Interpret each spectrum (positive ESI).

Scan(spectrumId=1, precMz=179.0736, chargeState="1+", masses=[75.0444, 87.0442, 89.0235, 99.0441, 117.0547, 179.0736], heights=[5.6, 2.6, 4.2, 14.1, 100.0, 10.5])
C7H14O3S, [M+H]+: C[S+](C)CCC(O)CC(=O)[O-] or an isomer (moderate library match). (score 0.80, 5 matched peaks). Observed at 0.7 min.
Assigned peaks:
- 75.0444 C3H7O2+ loss of C4H8OS
- 87.0442 C4H7O2+ loss of C3H8OS
- 89.0235 C3H5O3+ loss of C4H10S
- 99.0441 C5H7O2+ loss of C2H8OS
- 117.0547 C5H9O3+ loss of C2H6S
- 179.0736 C7H15O3S+ precursor

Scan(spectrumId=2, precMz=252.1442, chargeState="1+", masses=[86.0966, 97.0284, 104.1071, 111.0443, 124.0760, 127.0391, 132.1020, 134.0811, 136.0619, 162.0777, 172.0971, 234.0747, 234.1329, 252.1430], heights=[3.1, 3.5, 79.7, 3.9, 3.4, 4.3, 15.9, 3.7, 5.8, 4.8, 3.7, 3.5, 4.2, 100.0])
Ion formula probably C10H22NO6+. Observed at 0.7 min.
Assigned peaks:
- 97.0284 C5H5O2+ loss of C5H17NO4
- 104.1071 C5H14NO+ loss of C5H8O5
- 111.0443 C6H7O2+ loss of C4H15NO4
- 124.0760 C7H10NO+ loss of C3H12O5
- 127.0391 C6H7O3+ loss of C4H15NO3
- 132.1020 C6H14NO2+ loss of C4H8O4
- 134.0811 C5H12NO3+ loss of C5H10O3
- 172.0971 C8H14NO3+ loss of C2H8O3
- 234.1329 C10H20NO5+ loss of H2O
- 252.1430 C10H22NO6+ precursor

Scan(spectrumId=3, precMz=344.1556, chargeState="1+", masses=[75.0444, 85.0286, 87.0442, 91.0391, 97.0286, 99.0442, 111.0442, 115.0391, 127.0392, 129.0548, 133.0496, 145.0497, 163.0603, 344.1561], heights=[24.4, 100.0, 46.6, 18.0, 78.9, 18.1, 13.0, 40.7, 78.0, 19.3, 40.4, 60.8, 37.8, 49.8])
Likely formula C12H22O10 ([M+NH4]+, ion C12H26NO10+). Likely class: Organooxygen compounds. Observed at 0.7 min.
Assigned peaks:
- 75.0444 C3H7O2+
- 85.0286 C4H5O2+
- 87.0442 C4H7O2+
- 91.0391 C3H7O3+
- 97.0286 C5H5O2+
- 99.0442 C5H7O2+
- 111.0442 C6H7O2+
- 115.0391 C5H7O3+
- 127.0392 C6H7O3+
- 129.0548 C6H9O3+
- 133.0496 C5H9O4+
- 145.0497 C6H9O4+ loss of C6H17NO6
- 163.0603 C6H11O5+ loss of C6H15NO5
- 344.1561 C12H26NO10+ precursor

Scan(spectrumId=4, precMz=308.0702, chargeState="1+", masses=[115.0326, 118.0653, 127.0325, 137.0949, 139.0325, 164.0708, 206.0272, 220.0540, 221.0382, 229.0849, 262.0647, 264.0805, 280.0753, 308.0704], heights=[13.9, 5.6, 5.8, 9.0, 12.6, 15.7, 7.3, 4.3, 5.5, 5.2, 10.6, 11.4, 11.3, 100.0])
Likely formula C13H13N3O4S ([M+H]+, ion C13H14N3O4S+). Observed at 1.0 min.
Assigned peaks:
- 115.0326 C4H7N2S+ loss of C9H7NO4
- 118.0653 C8H8N+ loss of C5H6N2O4S
- 127.0325 C5H7N2S+ loss of C8H7NO4
- 137.0949 C7H11N3+•
- 139.0325 C6H7N2S+ loss of C7H7NO4
- 164.0708 C9H10NO2+ loss of C4H4N2O2S
- 206.0272 C10H8NO2S+ loss of C3H6N2O2
- 220.0540 C10H10N3OS+ loss of C3H4O3
- 221.0382 C10H9N2O2S+ loss of C3H5NO2
- 229.0849 C12H11N3O2+•
- 262.0647 C12H12N3O2S+ loss of CH2O2
- 264.0805 C12H14N3O2S+ loss of CO2
- 280.0753 C12H14N3O3S+ loss of CO
- 308.0704 C13H14N3O4S+ precursor

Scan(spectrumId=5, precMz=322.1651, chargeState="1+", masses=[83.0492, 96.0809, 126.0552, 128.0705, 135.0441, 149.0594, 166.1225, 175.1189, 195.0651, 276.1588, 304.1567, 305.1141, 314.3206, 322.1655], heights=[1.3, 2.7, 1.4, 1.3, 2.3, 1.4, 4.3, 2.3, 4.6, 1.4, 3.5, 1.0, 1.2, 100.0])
Ion formula C17H24NO5+; adduct and structure open. Observed at 1.2 min.
Assigned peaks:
- 83.0492 C5H7O+
- 96.0809 C6H10N+
- 126.0552 C6H8NO2+ loss of C11H16O3
- 128.0705 C6H10NO2+ loss of C11H14O3
- 135.0441 C8H7O2+ loss of C9H17NO3
- 149.0594 C9H9O2+ loss of C8H15NO3
- 166.1225 C10H16NO+ loss of C7H8O4
- 195.0651 C10H11O4+ loss of C7H13NO
- 276.1588 C16H22NO3+ loss of CH2O2
- 322.1655 C17H24NO5+ precursor

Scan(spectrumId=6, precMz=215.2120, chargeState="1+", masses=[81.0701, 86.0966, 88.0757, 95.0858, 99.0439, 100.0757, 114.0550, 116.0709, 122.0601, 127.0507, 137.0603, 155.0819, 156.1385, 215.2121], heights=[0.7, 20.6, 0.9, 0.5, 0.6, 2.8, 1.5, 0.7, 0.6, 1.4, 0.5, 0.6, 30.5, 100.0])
Likely formula C12H26N2O ([M+H]+, ion C12H27N2O+). Observed at 1.5 min.
Assigned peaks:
- 86.0966 C5H12N+ loss of C7H15NO
- 100.0757 C5H10NO+ loss of C7H17N
- 156.1385 C9H18NO+ loss of C3H9N
- 215.2121 C12H27N2O+ precursor

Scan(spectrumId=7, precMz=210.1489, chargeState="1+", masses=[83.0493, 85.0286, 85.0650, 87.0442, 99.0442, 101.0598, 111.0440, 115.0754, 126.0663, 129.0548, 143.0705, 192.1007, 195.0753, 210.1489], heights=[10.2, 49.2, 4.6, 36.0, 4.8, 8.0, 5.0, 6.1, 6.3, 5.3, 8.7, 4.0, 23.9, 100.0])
Ion formula C12H20NO2+; adduct and structure open. Observed at 1.6 min.
Assigned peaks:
- 83.0493 C5H7O+ loss of C7H13NO
- 85.0286 C4H5O2+ loss of C8H15N
- 85.0650 C5H9O+ loss of C7H11NO
- 87.0442 C4H7O2+ loss of C8H13N
- 99.0442 C5H7O2+ loss of C7H13N
- 101.0598 C5H9O2+ loss of C7H11N
- 111.0440 C6H7O2+ loss of C6H13N
- 115.0754 C6H11O2+ loss of C6H9N
- 210.1489 C12H20NO2+ precursor

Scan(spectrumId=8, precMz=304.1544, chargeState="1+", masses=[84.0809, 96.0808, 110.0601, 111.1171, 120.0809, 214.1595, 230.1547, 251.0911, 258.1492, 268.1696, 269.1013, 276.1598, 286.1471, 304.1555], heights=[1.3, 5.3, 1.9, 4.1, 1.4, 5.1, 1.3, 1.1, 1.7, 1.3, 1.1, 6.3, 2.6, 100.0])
Ion formula C17H22NO4+; adduct and structure open. Observed at 1.7 min.
Assigned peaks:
- 84.0809 C5H10N+
- 96.0808 C6H10N+
- 110.0601 C6H8NO+ loss of C11H14O3
- 111.1171 C8H15+ loss of C9H7NO4
- 120.0809 C8H10N+ loss of C9H12O4
- 214.1595 C15H20N+ loss of C2H2O4
- 230.1547 C15H20NO+ loss of C2H2O3
- 258.1492 C16H20NO2+ loss of CH2O2
- 276.1598 C16H22NO3+ loss of CO
- 304.1555 C17H22NO4+ precursor

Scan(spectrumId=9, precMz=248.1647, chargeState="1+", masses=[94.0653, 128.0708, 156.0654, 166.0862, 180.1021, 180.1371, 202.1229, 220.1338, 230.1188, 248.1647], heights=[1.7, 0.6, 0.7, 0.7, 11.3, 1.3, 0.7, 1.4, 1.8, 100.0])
Ion formula C15H22NO2+; adduct and structure open. Observed at 1.8 min.
Assigned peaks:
- 94.0653 C6H8N+ loss of C9H14O2
- 128.0708 C6H10NO2+ loss of C9H12
- 166.0862 C9H12NO2+ loss of C6H10
- 180.1021 C10H14NO2+ loss of C5H8
- 202.1229 C13H16NO+ loss of C2H6O
- 220.1338 C13H18NO2+ loss of C2H4
- 248.1647 C15H22NO2+ precursor

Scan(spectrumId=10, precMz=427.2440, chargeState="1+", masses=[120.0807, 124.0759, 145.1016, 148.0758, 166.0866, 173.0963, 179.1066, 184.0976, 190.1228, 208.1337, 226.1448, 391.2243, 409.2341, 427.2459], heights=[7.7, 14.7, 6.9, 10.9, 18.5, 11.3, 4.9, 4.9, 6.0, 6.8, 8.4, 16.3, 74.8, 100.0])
Likely formula C21H34N2O7 ([M+H]+, ion C21H35N2O7+). Observed at 1.8 min.
Assigned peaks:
- 120.0807 C8H10N+
- 124.0759 C7H10NO+
- 145.1016 C11H13+
- 148.0758 C9H10NO+
- 166.0866 C9H12NO2+
- 173.0963 C12H13O+
- 179.1066 C11H15O2+
- 184.0976 C9H14NO3+
- 190.1228 C12H16NO+
- 208.1337 C12H18NO2+
- 226.1448 C12H20NO3+
- 391.2243 C21H31N2O5+ loss of 2 H2O
- 409.2341 C21H33N2O6+ loss of H2O
- 427.2459 C21H35N2O7+ precursor

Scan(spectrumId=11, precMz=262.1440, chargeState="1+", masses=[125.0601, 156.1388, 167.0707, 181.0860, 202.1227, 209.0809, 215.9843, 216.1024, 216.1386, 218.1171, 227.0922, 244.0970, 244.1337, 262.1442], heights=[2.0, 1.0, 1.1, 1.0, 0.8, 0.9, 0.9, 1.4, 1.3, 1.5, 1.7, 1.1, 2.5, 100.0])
Ion formula C15H20NO3+; adduct and structure open. Observed at 1.9 min.
Assigned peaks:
- 125.0601 C7H9O2+ loss of C8H11NO
- 167.0707 C9H11O3+ loss of C6H9N
- 181.0860 C10H13O3+ loss of C5H7N
- 202.1227 C13H16NO+ loss of C2H4O2
- 216.1024 C13H14NO2+ loss of C2H6O
- 216.1386 C14H18NO+ loss of CH2O2
- 218.1171 C13H16NO2+ loss of C2H4O
- 244.1337 C15H18NO2+ loss of H2O
- 262.1442 C15H20NO3+ precursor

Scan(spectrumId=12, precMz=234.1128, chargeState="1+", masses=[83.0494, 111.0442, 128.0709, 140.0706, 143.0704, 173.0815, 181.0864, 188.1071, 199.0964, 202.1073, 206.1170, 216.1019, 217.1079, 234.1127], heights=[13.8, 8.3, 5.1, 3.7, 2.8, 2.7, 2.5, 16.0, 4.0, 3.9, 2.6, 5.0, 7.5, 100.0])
Ion formula C13H16NO3+; adduct and structure open. Observed at 2.0 min.
Assigned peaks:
- 83.0494 C5H7O+ loss of C8H9NO2
- 111.0442 C6H7O2+ loss of C7H9NO
- 128.0709 C6H10NO2+ loss of C7H6O
- 140.0706 C7H10NO2+ loss of C6H6O
- 143.0704 C7H11O3+ loss of C6H5N
- 181.0864 C10H13O3+ loss of C3H3N
- 188.1071 C12H14NO+ loss of CH2O2
- 206.1170 C12H16NO2+ loss of CO
- 216.1019 C13H14NO2+ loss of H2O
- 234.1127 C13H16NO3+ precursor

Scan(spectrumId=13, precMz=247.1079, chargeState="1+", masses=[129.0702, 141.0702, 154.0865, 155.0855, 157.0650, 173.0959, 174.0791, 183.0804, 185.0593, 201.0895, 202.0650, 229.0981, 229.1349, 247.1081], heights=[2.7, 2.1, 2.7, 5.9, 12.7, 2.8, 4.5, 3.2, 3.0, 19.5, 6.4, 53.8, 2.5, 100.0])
Likely formula C13H14N2O3 ([M+H]+, ion C13H15N2O3+). Observed at 2.2 min.
Assigned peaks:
- 129.0702 C10H9+ loss of C3H6N2O3
- 154.0865 C8H12NO2+ loss of C5H3NO
- 155.0855 C12H11+ loss of CH4N2O3
- 157.0650 C11H9O+ loss of C2H6N2O2
- 173.0959 C12H13O+ loss of CH2N2O2
- 185.0593 C12H9O2+ loss of CH6N2O
- 229.0981 C13H13N2O2+ loss of H2O
- 247.1081 C13H15N2O3+ precursor

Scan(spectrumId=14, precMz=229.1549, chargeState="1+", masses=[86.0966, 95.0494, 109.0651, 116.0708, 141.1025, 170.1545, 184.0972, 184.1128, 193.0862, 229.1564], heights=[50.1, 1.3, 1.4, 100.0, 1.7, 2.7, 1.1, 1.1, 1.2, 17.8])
Likely formula C11H20N2O3 ([M+H]+, ion C11H21N2O3+). Likely class: Carboxylic acids and derivatives. Observed at 2.3 min.
Possible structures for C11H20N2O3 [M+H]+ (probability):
- Leucylproline, CC(C)CC(N)C(=O)N1CCCC1C(=O)O, p=13%
- H-Ile-Pro-OH, CCC(C)C(N)C(=O)N1CCCC1C(=O)O, p=11%
- none of these, p=76%
Assigned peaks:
- 86.0966 C5H12N+ loss of C6H9NO3
- 116.0708 C5H10NO2+ loss of C6H11NO
- 229.1564 C11H21N2O3+ precursor

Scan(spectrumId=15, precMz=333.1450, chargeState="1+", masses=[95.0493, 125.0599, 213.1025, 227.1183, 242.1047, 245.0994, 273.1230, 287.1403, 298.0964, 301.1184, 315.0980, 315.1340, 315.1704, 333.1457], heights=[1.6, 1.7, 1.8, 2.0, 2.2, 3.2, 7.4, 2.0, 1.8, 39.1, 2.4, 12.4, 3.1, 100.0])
Likely formula C17H20N2O5 ([M+H]+, ion C17H21N2O5+). Observed at 2.3 min.
Assigned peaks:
- 95.0493 C6H7O+
- 125.0599 C7H9O2+
- 213.1025 C13H13N2O+ loss of C4H8O4
- 227.1183 C14H15N2O+ loss of C3H6O4
- 273.1230 C15H17N2O3+ loss of C2H4O2
- 287.1403 C16H19N2O3+ loss of CH2O2
- 301.1184 C16H17N2O4+ loss of CH4O
- 315.1340 C17H19N2O4+ loss of H2O
- 333.1457 C17H21N2O5+ precursor

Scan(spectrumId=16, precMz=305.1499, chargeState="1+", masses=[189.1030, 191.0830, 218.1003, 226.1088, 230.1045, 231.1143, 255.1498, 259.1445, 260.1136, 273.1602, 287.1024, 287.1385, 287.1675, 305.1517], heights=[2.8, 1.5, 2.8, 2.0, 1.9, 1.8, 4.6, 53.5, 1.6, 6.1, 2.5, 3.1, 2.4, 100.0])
Ion formula C16H21N2O4+; adduct and structure open. Observed at 2.6 min.
Possible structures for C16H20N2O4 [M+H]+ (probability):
- O=C1CC2OCC=C3CN4CCC5(C(=O)O)C(N1)C2C3CC45, p=6%
- CCC1=C(C=C2NC(=O)C(CCC(=O)O)=C2C)NC(=O)C1C, p=5%
- CCC1C(=O)NC(C=C2NC(=O)C(CCC(=O)O)=C2C)=C1C, p=4%
- none of these, p=85%
Assigned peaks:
- 189.1030 C11H13N2O+ loss of C5H8O3
- 259.1445 C15H19N2O2+ loss of CH2O2
- 287.1385 C16H19N2O3+ loss of H2O
- 305.1517 C16H21N2O4+ precursor

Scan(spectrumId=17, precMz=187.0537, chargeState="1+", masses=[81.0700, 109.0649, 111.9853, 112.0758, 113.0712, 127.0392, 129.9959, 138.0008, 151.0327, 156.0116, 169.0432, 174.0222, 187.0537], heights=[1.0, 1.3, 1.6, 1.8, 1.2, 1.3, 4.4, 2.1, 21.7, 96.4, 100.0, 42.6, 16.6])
Likely formula C7H10N2O2S ([M+H]+, ion C7H11N2O2S+). Likely class: Azoles. Observed at 2.7 min.
Possible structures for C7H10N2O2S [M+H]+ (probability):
- 2-(1-hydroxyethyl)-N-methyl-1,3-thiazole-4-carboxamide, CNC(=O)c1csc(C(C)O)n1, p=47%
- none of these, p=53%
Assigned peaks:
- 129.9959 C4H4NO2S+ loss of C3H7N
- 151.0327 C7H7N2S+ loss of 2 H2O
- 156.0116 C6H6NO2S+ loss of CH5N
- 169.0432 C7H9N2OS+ loss of H2O
- 187.0537 C7H11N2O2S+ precursor

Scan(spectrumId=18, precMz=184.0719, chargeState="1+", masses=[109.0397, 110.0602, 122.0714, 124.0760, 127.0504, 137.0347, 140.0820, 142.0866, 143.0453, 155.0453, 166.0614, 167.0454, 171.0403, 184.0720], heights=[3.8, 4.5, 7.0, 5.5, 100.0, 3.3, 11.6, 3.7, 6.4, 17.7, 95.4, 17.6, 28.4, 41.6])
Likely formula C7H9N3O3 ([M+H]+, ion C7H10N3O3+). Observed at 2.8 min.
Assigned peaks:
- 110.0602 C6H8NO+ loss of CH2N2O2
- 122.0714 C6H8N3+ loss of CH2O3
- 127.0504 C5H7N2O2+ loss of C2H3NO
- 140.0820 C6H10N3O+ loss of CO2
- 143.0453 C5H7N2O3+ loss of C2H3N
- 155.0453 C6H7N2O3+ loss of CH3N
- 166.0614 C7H8N3O2+ loss of H2O
- 167.0454 C7H7N2O3+ loss of NH3
- 184.0720 C7H10N3O3+ precursor

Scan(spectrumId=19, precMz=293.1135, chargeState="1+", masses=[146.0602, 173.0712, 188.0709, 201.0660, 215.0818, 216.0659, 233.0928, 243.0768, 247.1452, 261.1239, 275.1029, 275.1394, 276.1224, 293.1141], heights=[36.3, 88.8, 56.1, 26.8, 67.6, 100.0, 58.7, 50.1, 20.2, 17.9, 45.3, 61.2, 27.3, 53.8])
Likely formula C14H16N2O5 ([M+H]+, ion C14H17N2O5+). Observed at 2.9 min.
Assigned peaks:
- 146.0602 C9H8NO+ loss of C5H9NO4
- 173.0712 C10H9N2O+ loss of C4H8O4
- 188.0709 C11H10NO2+ loss of C3H7NO3
- 201.0660 C11H9N2O2+ loss of C3H8O3
- 215.0818 C12H11N2O2+ loss of C2H6O3
- 216.0659 C12H10NO3+ loss of C2H7NO2
- 233.0928 C12H13N2O3+ loss of C2H4O2
- 243.0768 C13H11N2O3+ loss of CH6O2
- 275.1029 C14H15N2O4+ loss of H2O
- 293.1141 C14H17N2O5+ precursor

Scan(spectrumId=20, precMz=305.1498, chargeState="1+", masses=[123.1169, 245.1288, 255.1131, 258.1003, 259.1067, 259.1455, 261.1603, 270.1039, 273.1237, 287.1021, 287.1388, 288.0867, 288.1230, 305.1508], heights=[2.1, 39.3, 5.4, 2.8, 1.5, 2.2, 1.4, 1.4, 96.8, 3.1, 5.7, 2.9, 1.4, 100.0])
Ion formula C16H21N2O4+; adduct and structure open. Observed at 3.1 min.
Assigned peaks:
- 245.1288 C14H17N2O2+ loss of C2H4O2
- 255.1131 C15H15N2O2+ loss of CH6O2
- 273.1237 C15H17N2O3+ loss of CH4O
- 287.1388 C16H19N2O3+ loss of H2O
- 305.1508 C16H21N2O4+ precursor

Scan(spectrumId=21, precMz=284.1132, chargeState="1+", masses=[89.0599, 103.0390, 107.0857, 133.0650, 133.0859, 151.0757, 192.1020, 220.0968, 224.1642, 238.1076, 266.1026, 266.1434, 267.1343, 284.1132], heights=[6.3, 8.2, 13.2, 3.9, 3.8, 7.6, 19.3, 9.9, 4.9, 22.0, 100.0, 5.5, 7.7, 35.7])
Likely formula C13H17NO6 ([M+H]+, ion C13H18NO6+). Observed at 3.1 min.
Assigned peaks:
- 89.0599 C4H9O2+ loss of C9H9NO4
- 103.0390 C4H7O3+ loss of C9H11NO3
- 107.0857 C8H11+ loss of C5H7NO6
- 151.0757 C9H11O2+ loss of C4H7NO4
- 192.1020 C11H14NO2+ loss of C2H4O4
- 220.0968 C12H14NO3+ loss of CH2O2 + H2O
- 238.1076 C12H16NO4+ loss of CH2O2
- 266.1026 C13H16NO5+ loss of H2O
- 284.1132 C13H18NO6+ precursor

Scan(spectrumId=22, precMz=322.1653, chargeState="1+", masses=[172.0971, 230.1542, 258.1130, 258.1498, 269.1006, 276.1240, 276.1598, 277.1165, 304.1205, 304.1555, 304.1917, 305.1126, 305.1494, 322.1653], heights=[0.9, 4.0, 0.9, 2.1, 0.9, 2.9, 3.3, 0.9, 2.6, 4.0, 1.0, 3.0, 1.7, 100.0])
Likely formula C17H23NO5 ([M+H]+, ion C17H24NO5+). Observed at 3.2 min.
Assigned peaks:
- 172.0971 C8H14NO3+ loss of C9H10O2
- 230.1542 C15H20NO+ loss of C2H4O4
- 258.1130 C15H16NO3+ loss of C2H8O2
- 258.1498 C16H20NO2+ loss of CH2O2 + H2O
- 276.1240 C15H18NO4+ loss of C2H6O
- 276.1598 C16H22NO3+ loss of CH2O2
- 304.1555 C17H22NO4+ loss of H2O
- 322.1653 C17H24NO5+ precursor

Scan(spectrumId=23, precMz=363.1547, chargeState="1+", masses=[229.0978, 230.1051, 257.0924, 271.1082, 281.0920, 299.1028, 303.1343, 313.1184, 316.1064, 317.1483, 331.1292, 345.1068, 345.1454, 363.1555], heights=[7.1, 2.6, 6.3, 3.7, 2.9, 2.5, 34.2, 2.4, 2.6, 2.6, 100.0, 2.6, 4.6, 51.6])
Likely formula C18H22N2O6 ([M+H]+, ion C18H23N2O6+). Observed at 3.2 min.
Assigned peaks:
- 229.0978 C13H13N2O2+ loss of C5H10O4
- 257.0924 C14H13N2O3+ loss of C4H10O3
- 303.1343 C16H19N2O4+ loss of C2H4O2
- 331.1292 C17H19N2O5+ loss of CH4O
- 345.1454 C18H21N2O5+ loss of H2O
- 363.1555 C18H23N2O6+ precursor

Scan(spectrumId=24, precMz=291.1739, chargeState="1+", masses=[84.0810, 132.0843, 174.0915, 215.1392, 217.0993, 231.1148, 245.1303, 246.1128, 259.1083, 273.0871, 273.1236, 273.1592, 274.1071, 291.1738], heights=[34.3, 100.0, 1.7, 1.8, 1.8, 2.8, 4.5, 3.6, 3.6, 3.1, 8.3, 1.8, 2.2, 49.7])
Likely formula C13H26N2O3S ([M+H]+, ion C13H27N2O3S+). Likely class: Carboxylic acids and derivatives. Observed at 3.4 min.
Assigned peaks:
- 84.0810 C5H10N+
- 132.0843 C6H14NS+ loss of C7H13NO3
- 291.1738 C13H27N2O3S+ precursor

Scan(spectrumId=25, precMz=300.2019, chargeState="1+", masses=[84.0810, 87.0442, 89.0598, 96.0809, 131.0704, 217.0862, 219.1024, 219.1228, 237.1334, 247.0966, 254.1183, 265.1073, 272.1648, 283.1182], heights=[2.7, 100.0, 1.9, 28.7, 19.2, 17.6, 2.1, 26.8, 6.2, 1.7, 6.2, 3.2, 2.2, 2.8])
Ion formula C12H30NO7+; adduct and structure open. Observed at 3.6 min.
Assigned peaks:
- 87.0442 C4H7O2+
- 131.0704 C6H11O3+ loss of C6H19NO4
- 219.1228 C10H19O5+ loss of C2H11NO2
- 237.1334 C10H21O6+ loss of C2H9NO

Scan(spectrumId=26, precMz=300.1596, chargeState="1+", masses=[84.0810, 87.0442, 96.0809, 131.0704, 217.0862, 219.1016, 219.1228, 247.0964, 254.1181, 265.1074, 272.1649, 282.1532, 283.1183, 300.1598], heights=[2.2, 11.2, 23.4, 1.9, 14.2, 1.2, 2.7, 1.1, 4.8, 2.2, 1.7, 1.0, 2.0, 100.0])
Ion formula C18H22NO3+; adduct and structure open. Observed at 3.6 min.
Assigned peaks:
- 84.0810 C5H10N+
- 87.0442 C4H7O2+
- 96.0809 C6H10N+
- 131.0704 C6H11O3+ loss of C12H11N
- 217.0862 C13H13O3+ loss of C5H9N
- 219.1016 C13H15O3+ loss of C5H7N
- 254.1181 C16H16NO2+ loss of C2H6O
- 272.1649 C17H22NO2+ loss of CO
- 300.1598 C18H22NO3+ precursor

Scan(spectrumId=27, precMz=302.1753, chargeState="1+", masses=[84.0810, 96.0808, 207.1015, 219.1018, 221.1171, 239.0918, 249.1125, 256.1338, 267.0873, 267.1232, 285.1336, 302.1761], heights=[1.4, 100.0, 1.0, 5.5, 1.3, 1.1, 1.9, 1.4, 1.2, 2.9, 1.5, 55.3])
Ion formula probably C18H24NO3+. Observed at 4.2 min.
Assigned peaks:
- 96.0808 C6H10N+
- 219.1018 C13H15O3+ loss of C5H9N
- 302.1761 C18H24NO3+ precursor

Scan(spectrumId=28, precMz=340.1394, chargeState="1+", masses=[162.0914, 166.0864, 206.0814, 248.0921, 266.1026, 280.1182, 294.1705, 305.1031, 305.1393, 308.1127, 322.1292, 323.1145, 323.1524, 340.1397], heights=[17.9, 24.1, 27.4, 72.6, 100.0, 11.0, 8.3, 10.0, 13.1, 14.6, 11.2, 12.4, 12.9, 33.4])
Ion formula C16H22NO7+; adduct and structure open. Observed at 4.2 min.
Assigned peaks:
- 162.0914 C10H12NO+ loss of C6H10O6
- 166.0864 C9H12NO2+ loss of C7H10O5
- 206.0814 C11H12NO3+ loss of C5H10O4
- 248.0921 C13H14NO4+ loss of C3H8O3
- 266.1026 C13H16NO5+ loss of C3H6O2
- 280.1182 C14H18NO5+ loss of C2H4O2
- 305.1031 C16H17O6+ loss of H2O + NH3
- 308.1127 C15H18NO6+ loss of CH4O
- 322.1292 C16H20NO6+ loss of H2O
- 340.1397 C16H22NO7+ precursor

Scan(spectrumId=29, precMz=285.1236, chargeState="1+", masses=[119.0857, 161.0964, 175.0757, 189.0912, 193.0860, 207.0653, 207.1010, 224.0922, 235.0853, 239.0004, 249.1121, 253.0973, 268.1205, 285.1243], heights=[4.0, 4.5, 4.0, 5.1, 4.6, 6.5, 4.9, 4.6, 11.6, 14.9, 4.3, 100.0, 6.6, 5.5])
Likely formula C16H16N2O3 ([M+H]+, ion C16H17N2O3+). Observed at 4.2 min.
Assigned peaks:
- 161.0964 C11H13O+ loss of C5H4N2O2
- 189.0912 C12H13O2+ loss of C4H4N2O
- 193.0860 C11H13O3+ loss of C5H4N2
- 207.1010 C12H15O3+ loss of C4H2N2
- 253.0973 C15H13N2O2+ loss of CH4O
- 285.1243 C16H17N2O3+ precursor

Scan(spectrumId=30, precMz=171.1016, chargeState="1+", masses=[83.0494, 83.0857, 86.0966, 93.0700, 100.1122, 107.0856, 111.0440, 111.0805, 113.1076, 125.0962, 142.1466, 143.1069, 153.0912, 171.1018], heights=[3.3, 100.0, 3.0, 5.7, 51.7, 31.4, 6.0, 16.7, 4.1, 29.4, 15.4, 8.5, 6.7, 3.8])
Ion formula C9H15O3+; adduct and structure open. Likely class: Lactones. Observed at 4.3 min.
Assigned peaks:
- 83.0857 C6H11+ loss of C3H4O3
- 93.0700 C7H9+ loss of C2H6O3
- 107.0856 C8H11+ loss of CH2O2 + H2O
- 111.0440 C6H7O2+ loss of C3H8O
- 111.0805 C7H11O+ loss of C2H4O2
- 125.0962 C8H13O+ loss of CH2O2
- 143.1069 C8H15O2+ loss of CO
- 153.0912 C9H13O2+ loss of H2O
- 171.1018 C9H15O3+ precursor

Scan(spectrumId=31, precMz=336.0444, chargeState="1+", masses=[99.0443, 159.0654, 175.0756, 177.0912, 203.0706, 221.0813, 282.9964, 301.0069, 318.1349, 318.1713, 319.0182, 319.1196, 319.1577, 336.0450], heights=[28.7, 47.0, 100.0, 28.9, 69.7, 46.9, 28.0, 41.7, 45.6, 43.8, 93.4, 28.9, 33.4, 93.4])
Likely formula C12H15BrO5 ([M+NH4]+, ion C12H19BrNO5+). Observed at 4.6 min.
Assigned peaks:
- 99.0443 C5H7O2+
- 159.0654 C7H11O4+ loss of C5H8BrNO
- 175.0756 C11H11O2+ loss of CH8BrNO3
- 177.0912 C11H13O2+ loss of CH6BrNO3
- 282.9964 C12H12BrO3+ loss of 2 H2O + NH3
- 301.0069 C12H14BrO4+ loss of H2O + NH3
- 319.0182 C12H16BrO5+ loss of NH3
- 336.0450 C12H19BrNO5+ precursor

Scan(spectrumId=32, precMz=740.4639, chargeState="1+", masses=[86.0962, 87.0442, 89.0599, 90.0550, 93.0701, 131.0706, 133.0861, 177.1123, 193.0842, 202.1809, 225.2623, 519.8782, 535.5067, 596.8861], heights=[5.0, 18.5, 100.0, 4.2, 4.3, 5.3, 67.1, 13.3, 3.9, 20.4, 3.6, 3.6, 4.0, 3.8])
Ion formula C32H70NO17+; adduct and structure open. Likely class: Organooxygen compounds. Observed at 4.8 min.
Assigned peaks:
- 87.0442 C4H7O2+
- 89.0599 C4H9O2+
- 93.0701 C7H9+
- 131.0706 C6H11O3+
- 133.0861 C6H13O3+
- 177.1123 C8H17O4+
- 202.1809 C11H24NO2+

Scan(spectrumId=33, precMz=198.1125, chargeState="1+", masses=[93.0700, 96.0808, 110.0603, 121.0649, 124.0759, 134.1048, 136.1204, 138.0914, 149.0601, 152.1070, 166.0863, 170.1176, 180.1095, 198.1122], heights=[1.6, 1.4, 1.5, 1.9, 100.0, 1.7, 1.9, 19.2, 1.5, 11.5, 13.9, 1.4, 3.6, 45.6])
Likely formula C10H15NO3 ([M+H]+, ion C10H16NO3+). Observed at 5.0 min.
Assigned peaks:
- 124.0759 C7H10NO+ loss of C3H6O2
- 138.0914 C8H12NO+ loss of C2H4O2
- 152.1070 C9H14NO+ loss of CH2O2
- 166.0863 C9H12NO2+ loss of CH4O
- 198.1122 C10H16NO3+ precursor

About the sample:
Source given for the study: Ocean Environmental Samples
MS platform: Q Exactive
Method: Q Exactive LC-MS
Study: 220420 PlumesBlooms EnvMetabOrbi
Keywords: Ocean
